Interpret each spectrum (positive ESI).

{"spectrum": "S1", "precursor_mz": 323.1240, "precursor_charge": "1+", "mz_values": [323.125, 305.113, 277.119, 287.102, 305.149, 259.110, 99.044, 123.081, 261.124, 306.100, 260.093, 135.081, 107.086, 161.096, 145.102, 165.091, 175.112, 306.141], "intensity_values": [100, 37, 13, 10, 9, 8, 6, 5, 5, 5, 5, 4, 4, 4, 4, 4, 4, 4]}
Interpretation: Best ion formula, uncertain: C15H19N2O6+. It comes off at 1.4 min.
Annotated peaks: 99.044 C5H7O2+ | 107.086 C8H11+ | 123.081 C8H11O+ | 135.081 C9H11O+ | 145.102 C11H13+ | 161.096 C11H13O+ | 165.091 C10H13O2+ | 175.112 C12H15O+ | 261.124 C14H17N2O3+ | 277.119 C14H17N2O4+ | 287.102 C15H15N2O4+ | 305.113 C15H17N2O5+ | 323.125 C15H19N2O6+ (precursor)

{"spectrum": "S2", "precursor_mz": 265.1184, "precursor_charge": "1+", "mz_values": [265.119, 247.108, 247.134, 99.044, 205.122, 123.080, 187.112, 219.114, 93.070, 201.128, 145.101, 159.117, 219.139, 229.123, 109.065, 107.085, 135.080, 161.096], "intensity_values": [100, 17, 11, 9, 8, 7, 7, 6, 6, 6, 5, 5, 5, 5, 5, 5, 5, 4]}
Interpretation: Ion formula C13H17N2O4+; adduct and structure open. It comes off at 1.6 min.
Annotated peaks: 93.070 C7H9+ | 99.044 C5H7O2+ | 107.085 C8H11+ | 109.065 C7H9O+ | 123.080 C8H11O+ | 135.080 C9H11O+ | 145.101 C11H13+ | 159.117 C12H15+ | 161.096 C11H13O+ | 219.114 C12H15N2O2+ | 247.108 C13H15N2O3+ | 265.119 C13H17N2O4+ (precursor)

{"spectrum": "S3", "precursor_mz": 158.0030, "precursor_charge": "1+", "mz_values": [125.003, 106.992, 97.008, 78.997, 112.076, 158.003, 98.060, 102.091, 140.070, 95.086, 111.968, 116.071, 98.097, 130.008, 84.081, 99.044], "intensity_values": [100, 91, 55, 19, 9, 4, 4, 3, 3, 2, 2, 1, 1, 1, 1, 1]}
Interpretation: Unknown. It comes off at 1.3 min.

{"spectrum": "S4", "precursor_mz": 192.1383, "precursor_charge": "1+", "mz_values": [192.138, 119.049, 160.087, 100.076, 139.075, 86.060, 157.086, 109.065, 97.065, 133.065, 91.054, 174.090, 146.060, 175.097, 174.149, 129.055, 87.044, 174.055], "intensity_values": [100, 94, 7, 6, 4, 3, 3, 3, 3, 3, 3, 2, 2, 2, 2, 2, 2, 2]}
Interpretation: Ion formula C12H18NO+; adduct and structure open. Class: Benzene and substituted derivatives. It comes off at 1.5 min.
Annotated peaks: 100.076 C5H10NO+ | 119.049 C8H7O+ | 192.138 C12H18NO+ (precursor)

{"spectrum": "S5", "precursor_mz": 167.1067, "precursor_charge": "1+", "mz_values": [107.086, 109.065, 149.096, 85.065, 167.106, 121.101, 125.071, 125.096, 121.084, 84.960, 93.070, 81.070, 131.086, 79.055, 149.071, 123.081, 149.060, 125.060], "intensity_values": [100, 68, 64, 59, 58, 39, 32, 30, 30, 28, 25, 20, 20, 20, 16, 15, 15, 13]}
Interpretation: Ion formula C10H15O2+; adduct and structure open. It comes off at 1.3 min.
Annotated peaks: 79.055 C6H7+ | 81.070 C6H9+ | 85.065 C5H9O+ | 93.070 C7H9+ | 107.086 C8H11+ | 109.065 C7H9O+ | 123.081 C8H11O+ | 125.060 C7H9O2+ | 125.096 C8H13O+ | 131.086 C10H11+ | 149.096 C10H13O+ | 167.106 C10H15O2+ (precursor)

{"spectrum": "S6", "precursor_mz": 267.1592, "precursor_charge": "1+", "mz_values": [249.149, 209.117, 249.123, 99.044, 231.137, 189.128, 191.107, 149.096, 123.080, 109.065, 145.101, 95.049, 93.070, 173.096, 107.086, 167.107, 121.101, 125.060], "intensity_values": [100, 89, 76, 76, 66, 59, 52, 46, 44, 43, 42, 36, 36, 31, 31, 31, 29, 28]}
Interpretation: Ion formula C15H23O4+; adduct and structure open. It comes off at 1.4 min.
Annotated peaks: 93.070 C7H9+ | 95.049 C6H7O+ | 99.044 C5H7O2+ | 107.086 C8H11+ | 109.065 C7H9O+ | 123.080 C8H11O+ | 125.060 C7H9O2+ | 145.101 C11H13+ | 149.096 C10H13O+ | 167.107 C10H15O2+ | 173.096 C12H13O+ | 189.128 C13H17O+ | 191.107 C12H15O2+ | 209.117 C12H17O3+ | 231.137 C15H19O2+ | 249.149 C15H21O3+
Ranked candidates: Dihydroartemisinin, CC1CCC2C(C)C(O)OC3OC4(C)CCC1C32OO4 as [M+H-H2O]+ 0.29 | CC1=COC2OC3(C)CCC4C(C)CCC1C24OO3 as [M+H]+ 0.08 | not listed 0.63

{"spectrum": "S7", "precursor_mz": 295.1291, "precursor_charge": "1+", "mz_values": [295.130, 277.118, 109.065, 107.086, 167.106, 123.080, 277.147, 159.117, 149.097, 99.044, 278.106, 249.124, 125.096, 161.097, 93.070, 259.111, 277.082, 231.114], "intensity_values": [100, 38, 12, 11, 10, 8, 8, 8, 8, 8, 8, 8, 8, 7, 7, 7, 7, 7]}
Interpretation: Ion formula C14H19N2O5+; adduct and structure open. It comes off at 1.5 min.
Annotated peaks: 93.070 C7H9+ | 99.044 C5H7O2+ | 107.086 C8H11+ | 109.065 C7H9O+ | 123.080 C8H11O+ | 125.096 C8H13O+ | 149.097 C10H13O+ | 159.117 C12H15+ | 161.097 C11H13O+ | 167.106 C10H15O2+ | 231.114 C13H15N2O2+ | 249.124 C13H17N2O3+ | 277.118 C14H17N2O4+ | 295.130 C14H19N2O5+ (precursor)

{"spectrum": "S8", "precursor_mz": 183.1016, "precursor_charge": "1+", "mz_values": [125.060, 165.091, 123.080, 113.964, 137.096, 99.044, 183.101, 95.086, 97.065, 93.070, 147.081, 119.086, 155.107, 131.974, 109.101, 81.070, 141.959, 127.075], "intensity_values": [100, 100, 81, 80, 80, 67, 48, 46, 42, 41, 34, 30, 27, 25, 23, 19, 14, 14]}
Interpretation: Ion formula C10H15O3+; adduct and structure open. It comes off at 1.5 min.
Annotated peaks: 81.070 C6H9+ | 93.070 C7H9+ | 95.086 C7H11+ | 97.065 C6H9O+ | 99.044 C5H7O2+ | 109.101 C8H13+ | 119.086 C9H11+ | 123.080 C8H11O+ | 125.060 C7H9O2+ | 127.075 C7H11O2+ | 137.096 C9H13O+ | 147.081 C10H11O+ | 155.107 C9H15O2+ | 165.091 C10H13O2+ | 183.101 C10H15O3+ (precursor)

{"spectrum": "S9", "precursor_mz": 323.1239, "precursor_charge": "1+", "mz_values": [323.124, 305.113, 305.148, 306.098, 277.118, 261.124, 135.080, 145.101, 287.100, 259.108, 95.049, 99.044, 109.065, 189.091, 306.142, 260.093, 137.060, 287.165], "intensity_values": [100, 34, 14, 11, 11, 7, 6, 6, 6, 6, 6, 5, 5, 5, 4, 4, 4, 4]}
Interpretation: Ion formula C15H19N2O6+; adduct and structure open. It comes off at 1.3 min.
Annotated peaks: 95.049 C6H7O+ | 99.044 C5H7O2+ | 109.065 C7H9O+ | 135.080 C9H11O+ | 137.060 C8H9O2+ | 145.101 C11H13+ | 189.091 C12H13O2+ | 259.108 C14H15N2O3+ | 261.124 C14H17N2O3+ | 277.118 C14H17N2O4+ | 305.113 C15H17N2O5+ | 306.098 C15H16NO6+ | 323.124 C15H19N2O6+ (precursor)

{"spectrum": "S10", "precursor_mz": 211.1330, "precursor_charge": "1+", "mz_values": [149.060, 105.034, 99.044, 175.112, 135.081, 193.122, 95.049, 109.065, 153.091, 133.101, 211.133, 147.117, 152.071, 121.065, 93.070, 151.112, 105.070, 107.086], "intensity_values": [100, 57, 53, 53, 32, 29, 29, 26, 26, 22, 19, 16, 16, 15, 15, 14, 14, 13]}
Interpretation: Ion formula C12H19O3+; adduct and structure open. It comes off at 1.5 min.
Annotated peaks: 93.070 C7H9+ | 95.049 C6H7O+ | 99.044 C5H7O2+ | 105.034 C7H5O+ | 105.070 C8H9+ | 107.086 C8H11+ | 109.065 C7H9O+ | 121.065 C8H9O+ | 133.101 C10H13+ | 135.081 C9H11O+ | 147.117 C11H15+ | 149.060 C9H9O2+ | 151.112 C10H15O+ | 153.091 C9H13O2+ | 175.112 C12H15O+ | 193.122 C12H17O2+ | 211.133 C12H19O3+ (precursor)

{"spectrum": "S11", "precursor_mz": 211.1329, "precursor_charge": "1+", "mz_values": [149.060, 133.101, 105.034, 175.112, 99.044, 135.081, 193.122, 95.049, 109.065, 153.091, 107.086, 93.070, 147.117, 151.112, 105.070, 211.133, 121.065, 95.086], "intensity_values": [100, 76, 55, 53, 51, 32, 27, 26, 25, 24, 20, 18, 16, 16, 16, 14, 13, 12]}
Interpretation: Ion formula C12H19O3+; adduct and structure open. It comes off at 1.3 min.
Annotated peaks: 93.070 C7H9+ | 95.049 C6H7O+ | 95.086 C7H11+ | 99.044 C5H7O2+ | 105.034 C7H5O+ | 105.070 C8H9+ | 107.086 C8H11+ | 109.065 C7H9O+ | 121.065 C8H9O+ | 133.101 C10H13+ | 135.081 C9H11O+ | 147.117 C11H15+ | 149.060 C9H9O2+ | 151.112 C10H15O+ | 153.091 C9H13O2+ | 175.112 C12H15O+ | 193.122 C12H17O2+ | 211.133 C12H19O3+ (precursor)

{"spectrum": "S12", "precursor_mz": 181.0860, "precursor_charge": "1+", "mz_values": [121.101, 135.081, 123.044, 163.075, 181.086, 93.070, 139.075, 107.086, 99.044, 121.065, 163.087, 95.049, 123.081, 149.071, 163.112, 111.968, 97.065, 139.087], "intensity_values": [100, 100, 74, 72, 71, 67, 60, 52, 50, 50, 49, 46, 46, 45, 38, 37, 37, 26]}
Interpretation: Ion formula C10H13O3+; adduct and structure open. It comes off at 1.6 min.
Annotated peaks: 93.070 C7H9+ | 95.049 C6H7O+ | 97.065 C6H9O+ | 99.044 C5H7O2+ | 107.086 C8H11+ | 121.065 C8H9O+ | 123.044 C7H7O2+ | 123.081 C8H11O+ | 135.081 C9H11O+ | 139.075 C8H11O2+ | 163.075 C10H11O2+ | 181.086 C10H13O3+ (precursor)

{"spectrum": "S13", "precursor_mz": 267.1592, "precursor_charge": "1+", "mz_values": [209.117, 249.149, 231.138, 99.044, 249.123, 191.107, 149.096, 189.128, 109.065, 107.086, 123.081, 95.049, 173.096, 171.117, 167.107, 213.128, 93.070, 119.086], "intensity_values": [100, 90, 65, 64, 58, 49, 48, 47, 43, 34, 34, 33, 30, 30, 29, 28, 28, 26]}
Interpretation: Ion formula C15H23O4+; adduct and structure open. It comes off at 1.3 min.
Annotated peaks: 93.070 C7H9+ | 95.049 C6H7O+ | 99.044 C5H7O2+ | 107.086 C8H11+ | 109.065 C7H9O+ | 119.086 C9H11+ | 123.081 C8H11O+ | 149.096 C10H13O+ | 167.107 C10H15O2+ | 171.117 C13H15+ | 173.096 C12H13O+ | 189.128 C13H17O+ | 191.107 C12H15O2+ | 209.117 C12H17O3+ | 213.128 C15H17O+ | 231.138 C15H19O2+ | 249.149 C15H21O3+

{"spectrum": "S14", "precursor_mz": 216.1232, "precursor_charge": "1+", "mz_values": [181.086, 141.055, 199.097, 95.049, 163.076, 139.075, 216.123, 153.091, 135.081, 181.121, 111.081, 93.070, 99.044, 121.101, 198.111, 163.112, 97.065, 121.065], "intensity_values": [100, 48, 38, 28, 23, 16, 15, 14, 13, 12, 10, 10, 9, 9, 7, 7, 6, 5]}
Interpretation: Likely formula C10H14O4 ([M+NH4]+, ion C10H18NO4+). It comes off at 1.4 min.
Annotated peaks: 93.070 C7H9+ | 95.049 C6H7O+ | 97.065 C6H9O+ | 99.044 C5H7O2+ | 111.081 C7H11O+ | 121.065 C8H9O+ | 135.081 C9H11O+ | 139.075 C8H11O2+ | 141.055 C7H9O3+ | 153.091 C9H13O2+ | 163.076 C10H11O2+ | 181.086 C10H13O3+ | 199.097 C10H15O4+ | 216.123 C10H18NO4+ (precursor)

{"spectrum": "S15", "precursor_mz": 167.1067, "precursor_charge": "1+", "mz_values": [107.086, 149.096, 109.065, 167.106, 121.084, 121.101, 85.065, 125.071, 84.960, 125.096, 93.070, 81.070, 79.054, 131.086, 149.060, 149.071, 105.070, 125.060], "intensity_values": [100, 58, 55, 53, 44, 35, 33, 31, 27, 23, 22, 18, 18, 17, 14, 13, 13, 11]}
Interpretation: Ion formula C10H15O2+; adduct and structure open. It comes off at 1.5 min.
Annotated peaks: 79.054 C6H7+ | 81.070 C6H9+ | 85.065 C5H9O+ | 93.070 C7H9+ | 105.070 C8H9+ | 107.086 C8H11+ | 109.065 C7H9O+ | 125.060 C7H9O2+ | 125.096 C8H13O+ | 131.086 C10H11+ | 149.096 C10H13O+ | 167.106 C10H15O2+ (precursor)

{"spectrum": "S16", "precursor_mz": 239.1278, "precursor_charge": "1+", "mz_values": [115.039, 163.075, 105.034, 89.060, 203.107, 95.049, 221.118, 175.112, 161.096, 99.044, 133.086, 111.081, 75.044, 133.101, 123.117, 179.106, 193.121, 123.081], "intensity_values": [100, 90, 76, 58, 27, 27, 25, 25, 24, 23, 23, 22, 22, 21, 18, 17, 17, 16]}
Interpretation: Likely formula C13H18O4 ([M+H]+, ion C13H19O4+). It comes off at 1.4 min.
Annotated peaks: 75.044 C3H7O2+ | 89.060 C4H9O2+ | 95.049 C6H7O+ | 99.044 C5H7O2+ | 105.034 C7H5O+ | 111.081 C7H11O+ | 115.039 C5H7O3+ | 123.081 C8H11O+ | 123.117 C9H15+ | 133.086 C6H13O3+ | 133.101 C10H13+ | 161.096 C11H13O+ | 163.075 C10H11O2+ | 175.112 C12H15O+ | 179.106 C11H15O2+ | 203.107 C13H15O2+ | 221.118 C13H17O3+

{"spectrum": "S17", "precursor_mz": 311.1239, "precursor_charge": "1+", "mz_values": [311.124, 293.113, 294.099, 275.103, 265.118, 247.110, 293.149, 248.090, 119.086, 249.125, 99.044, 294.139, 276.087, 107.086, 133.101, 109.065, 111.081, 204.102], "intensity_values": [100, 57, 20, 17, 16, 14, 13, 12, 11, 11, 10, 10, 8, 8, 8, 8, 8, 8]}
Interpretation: Ion formula C14H19N2O6+; adduct and structure open. It comes off at 1.4 min.
Annotated peaks: 99.044 C5H7O2+ | 107.086 C8H11+ | 109.065 C7H9O+ | 111.081 C7H11O+ | 119.086 C9H11+ | 133.101 C10H13+ | 204.102 C12H14NO2+ | 265.118 C13H17N2O4+ | 275.103 C14H15N2O4+ | 276.087 C14H14NO5+ | 293.113 C14H17N2O5+ | 311.124 C14H19N2O6+ (precursor)

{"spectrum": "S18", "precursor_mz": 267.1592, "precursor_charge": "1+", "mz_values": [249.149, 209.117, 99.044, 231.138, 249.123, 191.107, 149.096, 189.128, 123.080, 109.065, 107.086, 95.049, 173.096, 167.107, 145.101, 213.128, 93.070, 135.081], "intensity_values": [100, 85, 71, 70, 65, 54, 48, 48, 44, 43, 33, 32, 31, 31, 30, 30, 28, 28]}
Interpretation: Ion formula C15H23O4+; adduct and structure open. It comes off at 1.5 min.
Annotated peaks: 93.070 C7H9+ | 95.049 C6H7O+ | 99.044 C5H7O2+ | 107.086 C8H11+ | 109.065 C7H9O+ | 123.080 C8H11O+ | 135.081 C9H11O+ | 145.101 C11H13+ | 149.096 C10H13O+ | 167.107 C10H15O2+ | 173.096 C12H13O+ | 189.128 C13H17O+ | 191.107 C12H15O2+ | 209.117 C12H17O3+ | 213.128 C15H17O+ | 231.138 C15H19O2+ | 249.149 C15H21O3+

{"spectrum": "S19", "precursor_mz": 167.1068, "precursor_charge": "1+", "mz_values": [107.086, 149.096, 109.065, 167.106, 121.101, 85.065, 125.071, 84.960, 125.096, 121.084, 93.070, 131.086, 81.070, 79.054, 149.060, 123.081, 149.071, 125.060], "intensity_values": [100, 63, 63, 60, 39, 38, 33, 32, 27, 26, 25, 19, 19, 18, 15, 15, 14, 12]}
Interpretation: Ion formula C10H15O2+; adduct and structure open. It comes off at 1.4 min.
Annotated peaks: 79.054 C6H7+ | 81.070 C6H9+ | 85.065 C5H9O+ | 93.070 C7H9+ | 107.086 C8H11+ | 109.065 C7H9O+ | 123.081 C8H11O+ | 125.060 C7H9O2+ | 125.096 C8H13O+ | 131.086 C10H11+ | 149.096 C10H13O+ | 167.106 C10H15O2+ (precursor)

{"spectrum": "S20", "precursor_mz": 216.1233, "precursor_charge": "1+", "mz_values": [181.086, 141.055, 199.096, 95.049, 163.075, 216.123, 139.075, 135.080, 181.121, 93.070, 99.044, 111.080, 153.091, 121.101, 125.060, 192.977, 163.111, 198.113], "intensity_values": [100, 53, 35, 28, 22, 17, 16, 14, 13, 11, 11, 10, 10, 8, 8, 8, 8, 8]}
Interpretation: Likely formula C10H14O4 ([M+NH4]+, ion C10H18NO4+). It comes off at 1.3 min.
Annotated peaks: 93.070 C7H9+ | 95.049 C6H7O+ | 99.044 C5H7O2+ | 111.080 C7H11O+ | 125.060 C7H9O2+ | 135.080 C9H11O+ | 139.075 C8H11O2+ | 141.055 C7H9O3+ | 153.091 C9H13O2+ | 163.075 C10H11O2+ | 181.086 C10H13O3+ | 198.113 C10H16NO3+ | 199.096 C10H15O4+ | 216.123 C10H18NO4+ (precursor)

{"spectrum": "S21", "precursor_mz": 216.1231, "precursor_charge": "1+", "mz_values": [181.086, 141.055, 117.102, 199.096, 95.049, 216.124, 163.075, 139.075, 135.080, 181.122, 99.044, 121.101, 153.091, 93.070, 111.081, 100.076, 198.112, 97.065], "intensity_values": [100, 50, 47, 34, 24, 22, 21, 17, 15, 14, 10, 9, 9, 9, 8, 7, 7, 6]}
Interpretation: Likely formula C10H14O4 ([M+NH4]+, ion C10H18NO4+). It comes off at 1.5 min.
Annotated peaks: 93.070 C7H9+ | 95.049 C6H7O+ | 97.065 C6H9O+ | 99.044 C5H7O2+ | 111.081 C7H11O+ | 135.080 C9H11O+ | 139.075 C8H11O2+ | 141.055 C7H9O3+ | 153.091 C9H13O2+ | 163.075 C10H11O2+ | 181.086 C10H13O3+ | 198.112 C10H16NO3+ | 199.096 C10H15O4+ | 216.124 C10H18NO4+ (precursor)

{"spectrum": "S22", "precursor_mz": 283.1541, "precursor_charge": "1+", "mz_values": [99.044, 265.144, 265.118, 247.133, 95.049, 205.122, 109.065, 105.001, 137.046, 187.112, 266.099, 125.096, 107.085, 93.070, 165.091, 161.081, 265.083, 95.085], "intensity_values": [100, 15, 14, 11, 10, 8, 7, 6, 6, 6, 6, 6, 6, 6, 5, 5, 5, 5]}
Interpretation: Likely formula C15H22O5 ([M+H]+, ion C15H23O5+). It comes off at 1.5 min.
Annotated peaks: 93.070 C7H9+ | 95.049 C6H7O+ | 95.085 C7H11+ | 99.044 C5H7O2+ | 107.085 C8H11+ | 109.065 C7H9O+ | 125.096 C8H13O+ | 161.081 C7H13O4+ | 165.091 C10H13O2+ | 187.112 C13H15O+ | 205.122 C13H17O2+ | 247.133 C15H19O3+ | 265.144 C15H21O4+
Ranked candidates for C15H22O5 [M+H]+: artemisinin, CC1CCC2C(C)C(=O)OC3OC4(C)CCC1C32OO4 0.13 | CC1COC2OC3(C)CCC4C(C)C(=O)CC1C24OO3 0.07 | CCC1C(=O)OC2OC3(C)CCC4CCCC1C42OO3 0.05 | CC1CCC2CC(=O)OC3(C)OC4(C)CCC1C23OO4 0.04 | CC12CC3OC4CCC(=O)OC4CC3OC1CCCO2 0.04 | not listed 0.67

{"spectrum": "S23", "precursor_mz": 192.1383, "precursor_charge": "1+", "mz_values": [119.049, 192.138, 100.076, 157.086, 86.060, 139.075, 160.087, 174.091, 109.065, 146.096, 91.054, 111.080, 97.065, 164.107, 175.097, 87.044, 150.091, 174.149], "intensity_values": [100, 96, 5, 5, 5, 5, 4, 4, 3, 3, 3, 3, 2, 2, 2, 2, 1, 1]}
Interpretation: Ion formula C12H18NO+; adduct and structure open. Class: Benzene and substituted derivatives. It comes off at 1.4 min.
Annotated peaks: 86.060 C4H8NO+ | 100.076 C5H10NO+ | 119.049 C8H7O+ | 192.138 C12H18NO+ (precursor)

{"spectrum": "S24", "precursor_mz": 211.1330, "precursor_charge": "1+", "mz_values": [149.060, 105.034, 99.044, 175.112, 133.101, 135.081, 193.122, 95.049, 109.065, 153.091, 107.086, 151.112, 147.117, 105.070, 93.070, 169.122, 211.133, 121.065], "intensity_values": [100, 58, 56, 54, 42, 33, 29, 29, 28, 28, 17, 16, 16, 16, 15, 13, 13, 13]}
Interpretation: Ion formula C12H19O3+; adduct and structure open. It comes off at 1.4 min.
Annotated peaks: 93.070 C7H9+ | 95.049 C6H7O+ | 99.044 C5H7O2+ | 105.034 C7H5O+ | 105.070 C8H9+ | 107.086 C8H11+ | 109.065 C7H9O+ | 121.065 C8H9O+ | 133.101 C10H13+ | 135.081 C9H11O+ | 147.117 C11H15+ | 149.060 C9H9O2+ | 151.112 C10H15O+ | 153.091 C9H13O2+ | 169.122 C10H17O2+ | 175.112 C12H15O+ | 193.122 C12H17O2+ | 211.133 C12H19O3+ (precursor)

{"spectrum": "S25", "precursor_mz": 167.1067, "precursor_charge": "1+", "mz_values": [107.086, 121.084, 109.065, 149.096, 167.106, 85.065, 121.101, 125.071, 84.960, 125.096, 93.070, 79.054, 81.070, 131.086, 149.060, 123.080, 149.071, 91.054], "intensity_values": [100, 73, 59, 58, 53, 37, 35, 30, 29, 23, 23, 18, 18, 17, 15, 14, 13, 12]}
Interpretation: Ion formula C10H15O2+; adduct and structure open. It comes off at 1.6 min.
Annotated peaks: 79.054 C6H7+ | 81.070 C6H9+ | 85.065 C5H9O+ | 91.054 C7H7+ | 93.070 C7H9+ | 107.086 C8H11+ | 109.065 C7H9O+ | 123.080 C8H11O+ | 125.096 C8H13O+ | 131.086 C10H11+ | 149.096 C10H13O+ | 167.106 C10H15O2+ (precursor)

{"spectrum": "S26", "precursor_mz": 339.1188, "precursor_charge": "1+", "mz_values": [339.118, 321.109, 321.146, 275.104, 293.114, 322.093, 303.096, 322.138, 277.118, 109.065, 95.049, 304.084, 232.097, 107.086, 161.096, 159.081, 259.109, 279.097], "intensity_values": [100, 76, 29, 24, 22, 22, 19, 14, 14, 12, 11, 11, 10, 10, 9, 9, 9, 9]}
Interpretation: Ion formula C15H19N2O7+; adduct and structure open. It comes off at 1.4 min.
Annotated peaks: 95.049 C6H7O+ | 107.086 C8H11+ | 109.065 C7H9O+ | 159.081 C11H11O+ | 161.096 C11H13O+ | 232.097 C13H14NO3+ | 275.104 C14H15N2O4+ | 277.118 C14H17N2O4+ | 279.097 C13H15N2O5+ | 293.114 C14H17N2O5+ | 321.109 C15H17N2O6+ | 322.093 C15H16NO7+ | 339.118 C15H19N2O7+ (precursor)

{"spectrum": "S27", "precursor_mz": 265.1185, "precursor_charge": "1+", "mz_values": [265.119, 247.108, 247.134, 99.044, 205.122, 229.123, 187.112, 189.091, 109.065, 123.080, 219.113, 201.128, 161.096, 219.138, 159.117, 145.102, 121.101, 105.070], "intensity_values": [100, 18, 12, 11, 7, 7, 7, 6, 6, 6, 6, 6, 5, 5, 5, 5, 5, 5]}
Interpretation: Ion formula C13H17N2O4+; adduct and structure open. It comes off at 1.5 min.
Annotated peaks: 99.044 C5H7O2+ | 105.070 C8H9+ | 109.065 C7H9O+ | 123.080 C8H11O+ | 145.102 C11H13+ | 159.117 C12H15+ | 161.096 C11H13O+ | 189.091 C12H13O2+ | 219.113 C12H15N2O2+ | 247.108 C13H15N2O3+ | 265.119 C13H17N2O4+ (precursor)

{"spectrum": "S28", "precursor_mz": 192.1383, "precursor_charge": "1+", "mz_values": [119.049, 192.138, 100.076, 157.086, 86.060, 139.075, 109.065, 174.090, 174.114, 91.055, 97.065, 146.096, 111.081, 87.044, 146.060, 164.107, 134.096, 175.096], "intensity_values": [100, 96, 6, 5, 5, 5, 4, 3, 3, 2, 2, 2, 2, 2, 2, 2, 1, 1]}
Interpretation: Ion formula C12H18NO+; adduct and structure open. Class: Benzene and substituted derivatives. It comes off at 1.3 min.
Annotated peaks: 86.060 C4H8NO+ | 100.076 C5H10NO+ | 119.049 C8H7O+ | 192.138 C12H18NO+ (precursor)

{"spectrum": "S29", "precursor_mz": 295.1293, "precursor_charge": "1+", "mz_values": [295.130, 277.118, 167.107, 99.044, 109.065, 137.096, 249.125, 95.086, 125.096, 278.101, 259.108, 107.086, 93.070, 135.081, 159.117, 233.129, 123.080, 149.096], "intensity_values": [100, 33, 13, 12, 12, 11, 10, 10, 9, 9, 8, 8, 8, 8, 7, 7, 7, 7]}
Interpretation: Ion formula C14H19N2O5+; adduct and structure open. It comes off at 1.4 min.
Annotated peaks: 93.070 C7H9+ | 95.086 C7H11+ | 99.044 C5H7O2+ | 107.086 C8H11+ | 109.065 C7H9O+ | 123.080 C8H11O+ | 125.096 C8H13O+ | 135.081 C9H11O+ | 137.096 C9H13O+ | 149.096 C10H13O+ | 159.117 C12H15+ | 167.107 C10H15O2+ | 233.129 C13H17N2O2+ | 259.108 C14H15N2O3+ | 277.118 C14H17N2O4+ | 295.130 C14H19N2O5+ (precursor)

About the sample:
Source given for the study: environmental samples
MS platform: Q Exactive
Preparation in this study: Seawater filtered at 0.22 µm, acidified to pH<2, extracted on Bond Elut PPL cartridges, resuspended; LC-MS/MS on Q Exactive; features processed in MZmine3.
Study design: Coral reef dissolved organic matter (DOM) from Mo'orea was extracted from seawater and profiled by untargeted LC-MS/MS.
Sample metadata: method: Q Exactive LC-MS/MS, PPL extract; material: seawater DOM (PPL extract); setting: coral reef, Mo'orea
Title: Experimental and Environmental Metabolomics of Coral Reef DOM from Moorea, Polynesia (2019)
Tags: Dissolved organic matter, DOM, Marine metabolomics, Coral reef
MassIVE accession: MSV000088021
